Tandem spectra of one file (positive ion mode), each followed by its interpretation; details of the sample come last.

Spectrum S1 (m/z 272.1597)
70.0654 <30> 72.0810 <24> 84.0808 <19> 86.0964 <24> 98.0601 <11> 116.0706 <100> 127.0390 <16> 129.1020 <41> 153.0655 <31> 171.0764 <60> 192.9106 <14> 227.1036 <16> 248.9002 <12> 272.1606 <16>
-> C12H22N3O4+; most likely C12H21N3O4 as [M+H]+. No structure assigned. Class: Carboxylic acids and derivatives. tR 0.8 min.
Ranked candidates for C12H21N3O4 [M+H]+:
Gly-Val-Pro, CC(C)C(NC(=O)CN)C(=O)N1CCCC1C(=O)O 0.13
CCC(C)C(NC(N)=O)C(=O)N1CCCC1C(=O)O (in silico) 0.04
none of these 0.83
Assigned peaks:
70.0654 = C4H8N+
72.0810 = C4H10N+
84.0808 = C5H10N+
86.0964 = C5H12N+
98.0601 = C5H8NO+
116.0706 = C5H10NO2+
127.0390 = C6H7O3+
129.1020 = C6H13N2O+
153.0655 = C7H9N2O2+
171.0764 = C7H11N2O3+
227.1036 = C10H15N2O4+ loss of C2H7N
272.1606 = C12H22N3O4+ precursor

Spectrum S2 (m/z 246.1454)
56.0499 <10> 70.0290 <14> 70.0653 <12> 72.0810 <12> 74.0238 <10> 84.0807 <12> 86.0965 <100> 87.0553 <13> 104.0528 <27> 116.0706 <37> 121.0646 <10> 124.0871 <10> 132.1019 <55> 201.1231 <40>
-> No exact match. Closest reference: aspartylleucine, CC(C)CC(NC(=O)C(N)CC(=O)O)C(=O)O ([M+H]+ 247.1288), shifted by -0.9840 (+HN -O). 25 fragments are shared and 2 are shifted. Ion C10H20N3O4+, neutral C10H19N3O4. The link is tentative. tR 0.8 min.
Assigned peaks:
56.0499 = C3H6N+
70.0290 = C3H4NO+
70.0653 = C4H8N+
72.0810 = C4H10N+
84.0807 = C5H10N+
86.0965 = C5H12N+
87.0553 = C3H7N2O+
116.0706 = C5H10NO2+
132.1019 = C6H14NO2+
201.1231 = C9H17N2O3+ loss of CH3NO

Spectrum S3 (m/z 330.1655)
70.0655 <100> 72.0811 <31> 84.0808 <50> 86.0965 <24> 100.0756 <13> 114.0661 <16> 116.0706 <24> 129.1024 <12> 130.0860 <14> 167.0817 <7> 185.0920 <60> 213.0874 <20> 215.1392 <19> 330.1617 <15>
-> C14H24N3O6+; most likely C14H23N3O6 as [M+H]+. No structure assigned. tR 0.7 min.
Assigned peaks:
70.0655 = C4H8N+
72.0811 = C4H10N+
84.0808 = C5H10N+
86.0965 = C5H12N+
100.0756 = C5H10NO+
114.0661 = C4H8N3O+
116.0706 = C5H10NO2+
129.1024 = C6H13N2O+
130.0860 = C6H12NO2+
167.0817 = C8H11N2O2+
185.0920 = C8H13N2O3+
213.0874 = C9H13N2O4+
215.1392 = C10H19N2O3+

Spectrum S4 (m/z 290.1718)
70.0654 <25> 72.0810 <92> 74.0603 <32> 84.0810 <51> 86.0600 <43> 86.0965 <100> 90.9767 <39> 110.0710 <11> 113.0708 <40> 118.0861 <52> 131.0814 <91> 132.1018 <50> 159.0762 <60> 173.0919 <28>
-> C12H24N3O5+; most likely C12H23N3O5 as [M+H]+. No structure assigned. Class: Carboxylic acids and derivatives. tR 0.8 min.
Ranked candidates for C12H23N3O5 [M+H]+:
Gly-Thr-Leu, CC(C)CC(NC(=O)C(NC(=O)CN)C(C)O)C(=O)O 0.14
Gly-Thr-Ile, CCC(C)C(NC(=O)C(NC(=O)CN)C(C)O)C(=O)O 0.03
none of these 0.83
Assigned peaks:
70.0654 = C4H8N+
72.0810 = C4H10N+
74.0603 = C3H8NO+
84.0810 = C5H10N+
86.0600 = C4H8NO+
86.0965 = C5H12N+
110.0710 = C5H8N3+
113.0708 = C5H9N2O+
118.0861 = C5H12NO2+
131.0814 = C5H11N2O2+
132.1018 = C6H14NO2+
159.0762 = C6H11N2O3+
173.0919 = C7H13N2O3+

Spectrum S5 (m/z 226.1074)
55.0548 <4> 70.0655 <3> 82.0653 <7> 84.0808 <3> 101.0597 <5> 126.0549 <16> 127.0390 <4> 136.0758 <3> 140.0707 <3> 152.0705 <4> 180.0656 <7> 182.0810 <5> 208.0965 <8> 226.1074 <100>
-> C11H16NO4+; most likely C11H15NO4 as [M+H]+. No structure assigned. tR 0.9 min.
Assigned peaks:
55.0548 = C4H7+
70.0655 = C4H8N+
82.0653 = C5H8N+
84.0808 = C5H10N+
101.0597 = C5H9O2+
126.0549 = C6H8NO2+
127.0390 = C6H7O3+ loss of C5H9NO
136.0758 = C8H10NO+ loss of C3H6O3
140.0707 = C7H10NO2+ loss of C4H6O2
152.0705 = C8H10NO2+ loss of C3H6O2
180.0656 = C9H10NO3+ loss of C2H6O
182.0810 = C9H12NO3+ loss of C2H4O
208.0965 = C11H14NO3+ loss of H2O
226.1074 = C11H16NO4+ precursor

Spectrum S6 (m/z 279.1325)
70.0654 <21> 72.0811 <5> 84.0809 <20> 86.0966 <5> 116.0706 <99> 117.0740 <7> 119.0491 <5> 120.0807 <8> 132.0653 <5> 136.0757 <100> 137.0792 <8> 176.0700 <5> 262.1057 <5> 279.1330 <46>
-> C14H18N2O4, seen as [M+H]+. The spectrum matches tyrosyl-proline, NC(Cc1ccc(O)cc1)C(=O)N1CCCC1C(=O)O (MSI level 2). tR 0.7 min.
Assigned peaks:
70.0654 = C4H8N+ pyrrolinium (proline/pyrrolidine immonium)
72.0811 = C4H10N+
84.0809 = C5H10N+
86.0966 = C5H12N+
116.0706 = C5H10NO2+ (*N1CCCC1C(=O)O)
119.0491 = C8H7O+
120.0807 = C8H10N+ phenylalanine immonium
136.0757 = C8H10NO+ tyrosine immonium
279.1330 = C14H19N2O4+ precursor

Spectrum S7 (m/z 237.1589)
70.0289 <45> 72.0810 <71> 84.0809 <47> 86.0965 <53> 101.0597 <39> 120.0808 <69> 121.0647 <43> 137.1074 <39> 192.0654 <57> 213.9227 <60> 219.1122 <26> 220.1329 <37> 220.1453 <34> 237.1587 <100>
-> Ion formula C13H21N2O2+; adduct and structure open. tR 0.8 min.
Ranked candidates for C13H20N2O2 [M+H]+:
N-(4-aminobutyl)-3-(2-hydroxyphenyl)propanamide, NCCCCNC(=O)CCc1ccccc1O 0.35
N-(4-aminobutyl)-3-(4-hydroxyphenyl)propanimidic acid, NCCCCNC(=O)CCc1ccc(O)cc1 0.10
none of these 0.55
Assigned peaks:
70.0289 = C3H4NO+
72.0810 = C4H10N+
84.0809 = C5H10N+
86.0965 = C5H12N+
101.0597 = C5H9O2+
120.0808 = C8H10N+
121.0647 = C8H9O+
137.1074 = C8H13N2+
220.1329 = C13H18NO2+ loss of NH3
237.1587 = C13H21N2O2+ precursor

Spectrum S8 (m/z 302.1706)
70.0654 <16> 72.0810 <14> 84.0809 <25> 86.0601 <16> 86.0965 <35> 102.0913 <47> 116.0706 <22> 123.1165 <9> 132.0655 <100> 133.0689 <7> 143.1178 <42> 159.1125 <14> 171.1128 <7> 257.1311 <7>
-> C13H24N3O5+; most likely C13H23N3O5 as [M+H]+. No structure assigned. Class: Carboxylic acids and derivatives. tR 0.8 min.
Ranked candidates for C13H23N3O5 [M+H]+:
CC(C)CC(NC(=O)CN)C(=O)N1CC(O)CC1C(=O)O 0.26
CCC(C)C(NC(=O)CN)C(=O)N1CC(O)CC1C(=O)O (in silico) 0.06
none of these 0.68
Assigned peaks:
70.0654 = C4H8N+
72.0810 = C4H10N+
84.0809 = C5H10N+
86.0601 = C4H8NO+
86.0965 = C5H12N+
102.0913 = C5H12NO+
116.0706 = C5H10NO2+
123.1165 = C9H15+
132.0655 = C5H10NO3+
143.1178 = C7H15N2O+
159.1125 = C7H15N2O2+
171.1128 = C8H15N2O2+

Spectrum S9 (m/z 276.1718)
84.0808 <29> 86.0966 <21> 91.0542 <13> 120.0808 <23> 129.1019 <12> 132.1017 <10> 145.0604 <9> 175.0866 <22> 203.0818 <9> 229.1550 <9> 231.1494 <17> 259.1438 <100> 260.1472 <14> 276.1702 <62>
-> Ion formula C15H22N3O2+; adduct and structure open. Class: Carboxylic acids and derivatives. tR 0.7 min.
Ranked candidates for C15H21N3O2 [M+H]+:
3-(4-aminobutyl)-6-benzylpiperazine-2,5-dione, NCCCCC1NC(=O)C(Cc2ccccc2)NC1=O 0.41
none of these 0.59
Assigned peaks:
84.0808 = C5H10N+
86.0966 = C5H12N+
91.0542 = C7H7+
120.0808 = C8H10N+
129.1019 = C6H13N2O+
132.1017 = C6H14NO2+
175.0866 = C10H11N2O+
203.0818 = C11H11N2O2+ loss of C4H11N
231.1494 = C14H19N2O+ loss of CH3NO
259.1438 = C15H19N2O2+ loss of NH3
276.1702 = C15H22N3O2+ precursor

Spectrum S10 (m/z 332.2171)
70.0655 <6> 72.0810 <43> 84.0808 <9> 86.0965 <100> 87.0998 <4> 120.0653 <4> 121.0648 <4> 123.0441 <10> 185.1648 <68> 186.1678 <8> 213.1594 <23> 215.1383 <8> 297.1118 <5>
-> C15H30N3O5+; most likely C15H29N3O5 as [M+H]+. No structure assigned. tR 0.8 min.
Ranked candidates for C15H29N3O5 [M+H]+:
Leu-Val-Thr, CC(C)CC(N)C(=O)NC(C(=O)NC(C(=O)O)C(C)O)C(C)C 0.09
Ile-Val-Thr, CCC(C)C(N)C(=O)NC(C(=O)NC(C(=O)O)C(C)O)C(C)C 0.03
none of these 0.88
Assigned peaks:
70.0655 = C4H8N+
72.0810 = C4H10N+
84.0808 = C5H10N+
86.0965 = C5H12N+
120.0653 = C4H10NO3+
121.0648 = C8H9O+
123.0441 = C7H7O2+
185.1648 = C10H21N2O+
213.1594 = C11H21N2O2+
215.1383 = C10H19N2O3+

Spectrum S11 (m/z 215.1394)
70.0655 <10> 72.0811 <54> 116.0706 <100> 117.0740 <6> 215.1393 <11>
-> [M+H]+, C10H18N2O3, CC(C)C(N)C(=O)N1CCCC1C(=O)O, Valylproline [level 2]. (Organic acids and derivatives > Carboxylic acids and derivatives). tR 0.7 min.
Assigned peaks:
70.0655 = C4H8N+ pyrrolinium (proline/pyrrolidine immonium)
72.0811 = C4H10N+ valine immonium
116.0706 = C5H10NO2+ (*N1CCCC1C(=O)O)
215.1393 = C10H19N2O3+ precursor

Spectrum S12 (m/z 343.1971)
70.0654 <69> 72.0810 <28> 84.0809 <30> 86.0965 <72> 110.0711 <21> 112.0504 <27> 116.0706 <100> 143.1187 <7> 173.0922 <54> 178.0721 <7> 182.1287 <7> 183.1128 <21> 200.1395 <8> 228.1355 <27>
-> C15H27N4O5+; most likely C15H26N4O5 as [M+H]+. No structure assigned. tR 0.7 min.
Assigned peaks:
70.0654 = C4H8N+
72.0810 = C4H10N+
84.0809 = C5H10N+
86.0965 = C5H12N+
110.0711 = C5H8N3+
112.0504 = C4H6N3O+
116.0706 = C5H10NO2+
143.1187 = C7H15N2O+
173.0922 = C7H13N2O3+
182.1287 = C9H16N3O+
183.1128 = C9H15N2O2+
200.1395 = C9H18N3O2+

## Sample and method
Organism or sample type: Mus musculus
Instrument: Q Exactive
Study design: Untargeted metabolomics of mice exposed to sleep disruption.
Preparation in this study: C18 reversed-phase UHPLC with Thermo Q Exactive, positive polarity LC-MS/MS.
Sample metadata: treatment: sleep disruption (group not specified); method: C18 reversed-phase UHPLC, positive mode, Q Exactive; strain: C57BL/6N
Data set: ONR MouseStudy
Tags: Sleep disruption
Accession: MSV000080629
